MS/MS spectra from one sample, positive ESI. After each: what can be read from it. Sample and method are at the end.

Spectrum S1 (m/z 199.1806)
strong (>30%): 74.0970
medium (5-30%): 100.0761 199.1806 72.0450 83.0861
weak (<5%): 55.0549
C11H23N2O+; most likely C11H22N2O as [M+H]+. No structure assigned. Class: Organic carbonic acids and derivatives. Retention 306 s.
Assigned peaks: m/z 72.0450 C3H6NO+ loss of C8H17N | m/z 74.0970 C4H12N+ loss of C7H11NO | m/z 83.0861 C6H11+ loss of C5H12N2O | m/z 100.0761 C5H10NO+ loss of C6H13N | m/z 199.1806 C11H23N2O+ precursor
Candidates for C11H22N2O [M+H]+, with the chance of each: 3-cyclohexyl-1,1-diethylurea, CCN(CC)C(=O)NC1CCCCC1 0.20 | something else 0.80

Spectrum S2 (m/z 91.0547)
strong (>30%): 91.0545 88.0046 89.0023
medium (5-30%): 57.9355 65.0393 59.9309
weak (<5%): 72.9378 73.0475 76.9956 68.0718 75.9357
Unassigned. Retention 307 s.

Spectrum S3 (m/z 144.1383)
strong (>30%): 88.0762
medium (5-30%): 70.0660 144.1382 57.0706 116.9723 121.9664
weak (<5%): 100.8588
C8H18NO+; most likely C8H17NO as [M+H]+. No structure assigned. Retention 307 s.
Assigned peaks: m/z 57.0706 C4H9+ loss of C4H9NO | m/z 70.0660 C4H8N+ loss of C4H10O | m/z 88.0762 C4H10NO+ loss of C4H8 | m/z 144.1382 C8H18NO+ precursor

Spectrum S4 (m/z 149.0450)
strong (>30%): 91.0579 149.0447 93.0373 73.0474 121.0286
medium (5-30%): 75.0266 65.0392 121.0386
No annotation. Retention 307 s.

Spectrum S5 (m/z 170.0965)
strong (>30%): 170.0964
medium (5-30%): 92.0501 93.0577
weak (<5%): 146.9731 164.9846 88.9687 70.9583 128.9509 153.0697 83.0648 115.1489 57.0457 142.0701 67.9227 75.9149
Composition C12H12N+; not identified further. Class: Benzene and substituted derivatives. Retention 307 s.
Assigned peaks: m/z 92.0501 C6H6N+ loss of C6H6 | m/z 93.0577 C6H7N+• | m/z 153.0697 C12H9+ loss of NH3 | m/z 170.0964 C12H12N+ precursor

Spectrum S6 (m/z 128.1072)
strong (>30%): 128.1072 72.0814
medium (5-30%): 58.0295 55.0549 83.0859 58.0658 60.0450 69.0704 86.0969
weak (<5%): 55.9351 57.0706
Composition C7H14NO+; not identified further. Retention 307 s.
Assigned peaks: m/z 55.0549 C4H7+ loss of C3H7NO | m/z 57.0706 C4H9+ loss of C3H5NO | m/z 58.0295 C2H4NO+ loss of C5H10 | m/z 58.0658 C3H8N+ loss of C4H6O | m/z 60.0450 C2H6NO+ loss of C5H8 | m/z 69.0704 C5H9+ loss of C2H5NO | m/z 72.0814 C4H10N+ loss of C3H4O | m/z 83.0859 C6H11+ loss of CH3NO | m/z 86.0969 C5H12N+ loss of C2H2O | m/z 128.1072 C7H14NO+ precursor

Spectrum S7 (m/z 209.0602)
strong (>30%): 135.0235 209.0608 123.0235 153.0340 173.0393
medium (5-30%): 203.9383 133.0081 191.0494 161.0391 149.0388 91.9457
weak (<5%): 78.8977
Precursor ion composition C14H9O2+; no structure assigned. Retention 308 s.

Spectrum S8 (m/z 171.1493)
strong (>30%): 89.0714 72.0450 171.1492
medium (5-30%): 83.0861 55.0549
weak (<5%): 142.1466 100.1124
C9H19N2O+; most likely C9H18N2O as [M+H]+. No structure assigned. Retention 310 s.
Assigned peaks: m/z 55.0549 C4H7+ loss of C5H12N2O | m/z 72.0450 C3H6NO+ loss of C6H13N | m/z 83.0861 C6H11+ loss of C3H8N2O | m/z 89.0714 C3H9N2O+ loss of C6H10 | m/z 171.1492 C9H19N2O+ precursor
Candidates for C9H18N2O [M+H]+, with the chance of each: 3-Cyclohexyl-1,1-dimethylurea, CN(C)C(=O)NC1CCCCC1 0.28 | something else 0.72

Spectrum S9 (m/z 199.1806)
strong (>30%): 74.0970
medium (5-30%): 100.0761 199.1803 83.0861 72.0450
C11H23N2O+; most likely C11H22N2O as [M+H]+. No structure assigned. Class: Organic carbonic acids and derivatives. Retention 311 s.
Assigned peaks: m/z 72.0450 C3H6NO+ loss of C8H17N | m/z 74.0970 C4H12N+ loss of C7H11NO | m/z 83.0861 C6H11+ loss of C5H12N2O | m/z 100.0761 C5H10NO+ loss of C6H13N | m/z 199.1803 C11H23N2O+ precursor
Candidates for C11H22N2O [M+H]+, with the chance of each: 3-cyclohexyl-1,1-diethylurea, CCN(CC)C(=O)NC1CCCCC1 0.20 | something else 0.80

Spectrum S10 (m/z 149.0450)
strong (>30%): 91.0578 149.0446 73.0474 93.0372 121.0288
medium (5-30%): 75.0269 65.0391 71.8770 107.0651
Unassigned. Retention 312 s.

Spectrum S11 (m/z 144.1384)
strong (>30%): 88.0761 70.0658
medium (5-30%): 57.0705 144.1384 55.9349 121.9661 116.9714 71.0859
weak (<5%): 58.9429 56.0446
C8H18NO+; most likely C8H17NO as [M+H]+. No structure assigned. Retention 312 s.
Assigned peaks: m/z 57.0705 C4H9+ loss of C4H9NO | m/z 70.0658 C4H8N+ loss of C4H10O | m/z 71.0859 C5H11+ loss of C3H7NO | m/z 88.0761 C4H10NO+ loss of C4H8 | m/z 144.1384 C8H18NO+ precursor

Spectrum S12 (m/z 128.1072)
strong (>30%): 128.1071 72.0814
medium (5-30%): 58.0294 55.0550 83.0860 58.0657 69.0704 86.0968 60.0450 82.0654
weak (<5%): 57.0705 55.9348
Composition C7H14NO+; not identified further. Retention 313 s.
Assigned peaks: m/z 55.0550 C4H7+ loss of C3H7NO | m/z 57.0705 C4H9+ loss of C3H5NO | m/z 58.0294 C2H4NO+ loss of C5H10 | m/z 58.0657 C3H8N+ loss of C4H6O | m/z 60.0450 C2H6NO+ loss of C5H8 | m/z 69.0704 C5H9+ loss of C2H5NO | m/z 72.0814 C4H10N+ loss of C3H4O | m/z 82.0654 C5H8N+ loss of C2H6O | m/z 83.0860 C6H11+ loss of CH3NO | m/z 86.0968 C5H12N+ loss of C2H2O | m/z 128.1071 C7H14NO+ precursor

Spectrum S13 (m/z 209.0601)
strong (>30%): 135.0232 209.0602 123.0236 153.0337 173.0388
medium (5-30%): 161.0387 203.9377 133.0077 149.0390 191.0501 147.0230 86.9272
Precursor ion composition C14H9O2+; no structure assigned. Retention 314 s.

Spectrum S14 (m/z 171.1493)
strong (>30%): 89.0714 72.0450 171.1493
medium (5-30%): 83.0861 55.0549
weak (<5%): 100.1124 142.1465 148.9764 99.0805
C9H19N2O+; most likely C9H18N2O as [M+H]+. No structure assigned. Retention 316 s.
Assigned peaks: m/z 55.0549 C4H7+ loss of C5H12N2O | m/z 72.0450 C3H6NO+ loss of C6H13N | m/z 83.0861 C6H11+ loss of C3H8N2O | m/z 89.0714 C3H9N2O+ loss of C6H10 | m/z 171.1493 C9H19N2O+ precursor
Candidates for C9H18N2O [M+H]+, with the chance of each: 3-Cyclohexyl-1,1-dimethylurea, CN(C)C(=O)NC1CCCCC1 0.28 | something else 0.72

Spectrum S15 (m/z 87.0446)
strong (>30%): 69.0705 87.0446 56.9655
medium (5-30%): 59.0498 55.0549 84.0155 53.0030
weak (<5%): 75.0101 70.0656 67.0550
Unknown. Retention 316 s.

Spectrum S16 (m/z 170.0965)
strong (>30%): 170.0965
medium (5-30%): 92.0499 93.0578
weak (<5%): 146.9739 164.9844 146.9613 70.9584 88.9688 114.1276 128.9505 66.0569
Composition C12H12N+; not identified further. Class: Benzene and substituted derivatives. Retention 317 s.
Assigned peaks: m/z 92.0499 C6H6N+ loss of C6H6 | m/z 93.0578 C6H7N+• | m/z 170.0965 C12H12N+ precursor

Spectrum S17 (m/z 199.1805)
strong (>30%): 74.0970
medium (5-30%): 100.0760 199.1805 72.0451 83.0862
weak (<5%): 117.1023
C11H23N2O+; most likely C11H22N2O as [M+H]+. No structure assigned. Class: Organic carbonic acids and derivatives. Retention 317 s.
Assigned peaks: m/z 72.0451 C3H6NO+ loss of C8H17N | m/z 74.0970 C4H12N+ loss of C7H11NO | m/z 83.0862 C6H11+ loss of C5H12N2O | m/z 100.0760 C5H10NO+ loss of C6H13N | m/z 199.1805 C11H23N2O+ precursor
Candidates for C11H22N2O [M+H]+, with the chance of each: 3-cyclohexyl-1,1-diethylurea, CCN(CC)C(=O)NC1CCCCC1 0.20 | something else 0.80

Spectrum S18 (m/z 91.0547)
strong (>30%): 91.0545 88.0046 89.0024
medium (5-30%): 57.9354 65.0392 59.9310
Unknown. Retention 317 s.

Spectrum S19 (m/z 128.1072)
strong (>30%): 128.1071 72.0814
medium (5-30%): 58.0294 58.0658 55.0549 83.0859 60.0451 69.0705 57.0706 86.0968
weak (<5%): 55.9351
Composition C7H14NO+; not identified further. Retention 318 s.
Assigned peaks: m/z 55.0549 C4H7+ loss of C3H7NO | m/z 57.0706 C4H9+ loss of C3H5NO | m/z 58.0294 C2H4NO+ loss of C5H10 | m/z 58.0658 C3H8N+ loss of C4H6O | m/z 60.0451 C2H6NO+ loss of C5H8 | m/z 69.0705 C5H9+ loss of C2H5NO | m/z 72.0814 C4H10N+ loss of C3H4O | m/z 83.0859 C6H11+ loss of CH3NO | m/z 86.0968 C5H12N+ loss of C2H2O | m/z 128.1071 C7H14NO+ precursor

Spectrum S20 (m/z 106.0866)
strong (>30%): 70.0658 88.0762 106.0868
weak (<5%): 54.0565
Composition C4H12NO2+; not identified further. Retention 319 s.
Assigned peaks: m/z 70.0658 C4H8N+ loss of 2 H2O | m/z 88.0762 C4H10NO+ loss of H2O | m/z 106.0868 C4H12NO2+ precursor
Candidates for C4H11NO2 [M+H]+, with the chance of each: Diethanolamine, OCCNCCO 0.11 | 1-[hydroxy(methyl)amino]propan-2-ol, CC(O)CN(C)O 0.05 | 1-aminobutane-1,3-diol, CC(O)CC(N)O 0.04 | 1-(methylamino)propane-2,2-diol, CNCC(C)(O)O 0.03 | something else 0.77

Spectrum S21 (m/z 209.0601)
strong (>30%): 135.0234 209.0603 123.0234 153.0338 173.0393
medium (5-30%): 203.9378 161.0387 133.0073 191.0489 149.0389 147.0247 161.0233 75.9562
Level 4: C14H9O2+. Retention 320 s.

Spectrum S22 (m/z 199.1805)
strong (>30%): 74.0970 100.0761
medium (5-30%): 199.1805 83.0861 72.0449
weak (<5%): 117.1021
C11H23N2O+; most likely C11H22N2O as [M+H]+. No structure assigned. Class: Organic carbonic acids and derivatives. Retention 322 s.
Assigned peaks: m/z 72.0449 C3H6NO+ loss of C8H17N | m/z 74.0970 C4H12N+ loss of C7H11NO | m/z 83.0861 C6H11+ loss of C5H12N2O | m/z 100.0761 C5H10NO+ loss of C6H13N | m/z 199.1805 C11H23N2O+ precursor
Candidates for C11H22N2O [M+H]+, with the chance of each: 3-cyclohexyl-1,1-diethylurea, CCN(CC)C(=O)NC1CCCCC1 0.20 | something else 0.80

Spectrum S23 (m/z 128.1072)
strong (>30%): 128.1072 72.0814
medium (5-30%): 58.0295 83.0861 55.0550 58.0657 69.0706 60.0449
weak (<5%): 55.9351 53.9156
Composition C7H14NO+; not identified further. Retention 323 s.
Assigned peaks: m/z 55.0550 C4H7+ loss of C3H7NO | m/z 58.0295 C2H4NO+ loss of C5H10 | m/z 58.0657 C3H8N+ loss of C4H6O | m/z 60.0449 C2H6NO+ loss of C5H8 | m/z 69.0706 C5H9+ loss of C2H5NO | m/z 72.0814 C4H10N+ loss of C3H4O | m/z 83.0861 C6H11+ loss of CH3NO | m/z 128.1072 C7H14NO+ precursor

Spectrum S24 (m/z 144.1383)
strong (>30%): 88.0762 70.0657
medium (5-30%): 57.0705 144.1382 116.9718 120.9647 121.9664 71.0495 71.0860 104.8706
C8H18NO+; most likely C8H17NO as [M+H]+. No structure assigned. Retention 324 s.
Assigned peaks: m/z 57.0705 C4H9+ loss of C4H9NO | m/z 70.0657 C4H8N+ loss of C4H10O | m/z 71.0495 C4H7O+ loss of C4H11N | m/z 71.0860 C5H11+ loss of C3H7NO | m/z 88.0762 C4H10NO+ loss of C4H8 | m/z 144.1382 C8H18NO+ precursor

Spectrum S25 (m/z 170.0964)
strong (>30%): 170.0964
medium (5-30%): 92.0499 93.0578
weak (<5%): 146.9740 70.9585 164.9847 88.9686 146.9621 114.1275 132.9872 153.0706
Composition C12H12N+; not identified further. Class: Benzene and substituted derivatives. Retention 326 s.
Assigned peaks: m/z 92.0499 C6H6N+ loss of C6H6 | m/z 93.0578 C6H7N+• | m/z 153.0706 C12H9+ loss of NH3 | m/z 170.0964 C12H12N+ precursor

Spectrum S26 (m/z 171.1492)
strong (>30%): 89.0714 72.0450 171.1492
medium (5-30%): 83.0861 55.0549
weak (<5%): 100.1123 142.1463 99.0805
C9H19N2O+; most likely C9H18N2O as [M+H]+. No structure assigned. Retention 326 s.
Assigned peaks: m/z 55.0549 C4H7+ loss of C5H12N2O | m/z 72.0450 C3H6NO+ loss of C6H13N | m/z 83.0861 C6H11+ loss of C3H8N2O | m/z 89.0714 C3H9N2O+ loss of C6H10 | m/z 100.1123 C6H14N+ loss of C3H5NO | m/z 171.1492 C9H19N2O+ precursor
Candidates for C9H18N2O [M+H]+, with the chance of each: 3-Cyclohexyl-1,1-dimethylurea, CN(C)C(=O)NC1CCCCC1 0.28 | something else 0.72

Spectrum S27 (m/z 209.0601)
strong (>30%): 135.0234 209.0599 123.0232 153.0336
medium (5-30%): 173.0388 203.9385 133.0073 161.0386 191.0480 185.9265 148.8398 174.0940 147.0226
The ion is best explained as C14H9O2+. Retention 326 s.

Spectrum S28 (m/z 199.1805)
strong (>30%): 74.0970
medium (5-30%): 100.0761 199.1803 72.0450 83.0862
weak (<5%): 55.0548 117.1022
C11H23N2O+; most likely C11H22N2O as [M+H]+. No structure assigned. Class: Organic carbonic acids and derivatives. Retention 328 s.
Assigned peaks: m/z 72.0450 C3H6NO+ loss of C8H17N | m/z 74.0970 C4H12N+ loss of C7H11NO | m/z 83.0862 C6H11+ loss of C5H12N2O | m/z 100.0761 C5H10NO+ loss of C6H13N | m/z 199.1803 C11H23N2O+ precursor
Candidates for C11H22N2O [M+H]+, with the chance of each: 3-cyclohexyl-1,1-diethylurea, CCN(CC)C(=O)NC1CCCCC1 0.20 | something else 0.80

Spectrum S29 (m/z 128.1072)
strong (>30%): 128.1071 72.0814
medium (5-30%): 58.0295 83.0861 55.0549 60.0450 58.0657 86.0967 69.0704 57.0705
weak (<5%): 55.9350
Composition C7H14NO+; not identified further. Retention 329 s.
Assigned peaks: m/z 55.0549 C4H7+ loss of C3H7NO | m/z 57.0705 C4H9+ loss of C3H5NO | m/z 58.0295 C2H4NO+ loss of C5H10 | m/z 58.0657 C3H8N+ loss of C4H6O | m/z 60.0450 C2H6NO+ loss of C5H8 | m/z 69.0704 C5H9+ loss of C2H5NO | m/z 72.0814 C4H10N+ loss of C3H4O | m/z 83.0861 C6H11+ loss of CH3NO | m/z 86.0967 C5H12N+ loss of C2H2O | m/z 128.1071 C7H14NO+ precursor

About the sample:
Organism: Escherichia coli
MS platform: Q Exactive HF
Preparation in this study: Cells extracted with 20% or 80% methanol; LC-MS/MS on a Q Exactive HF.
Sample metadata: genotype: wild type; extract: 80% methanol
Title: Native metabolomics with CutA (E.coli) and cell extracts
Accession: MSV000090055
